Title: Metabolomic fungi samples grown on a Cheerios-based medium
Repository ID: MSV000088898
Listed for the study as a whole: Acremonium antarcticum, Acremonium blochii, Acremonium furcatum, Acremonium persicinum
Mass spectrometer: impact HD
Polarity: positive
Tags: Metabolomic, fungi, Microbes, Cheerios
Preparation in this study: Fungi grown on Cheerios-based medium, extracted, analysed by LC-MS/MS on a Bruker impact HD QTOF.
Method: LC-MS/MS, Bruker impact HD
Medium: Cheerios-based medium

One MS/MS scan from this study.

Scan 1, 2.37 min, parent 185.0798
strong (>30%): 154.0615 [C8H10O3+•] 185.0803 [precursor] 153.0538 [C8H9O3+ (loss of CH4O)] 125.0581 [C7H9O2+ (loss of C2H4O2)] 139.0376 [C7H7O3+ (loss of C2H6O)] 137.0588 [C8H9O2+ (loss of CH4O2)] 107.0477 [C7H7O+ (loss of C2H6O3)] 123.0423
medium (5-30%): 111.0420 [C6H7O2+ (loss of C3H6O2)] 105.0431 108.0546 79.0524 135.0430 [C8H7O2+ (loss of CH6O2)] 95.0488 [C6H7O+ (loss of C3H6O3)] 124.0496 97.0642 [C6H9O+ (loss of C3H4O3)] 111.0779 109.0626 77.0372 [C6H5+] 83.0488 [C5H7O+] 155.0631 91.0542 [C7H7+ (loss of C2H6O4)] 101.9483 125.0203 93.0327 [C6H5O+ (loss of C3H8O3)] 81.0331 [C5H5O+] 126.0262 82.0703 96.0539 67.0564 81.0699 [C6H9+] 97.9651 110.0342 136.0446 123.0792 [C8H11O+ (loss of CH2O3)] 157.0158

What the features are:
1 (185.0798): The ion is C9H13O4+. Confidence 0.95.
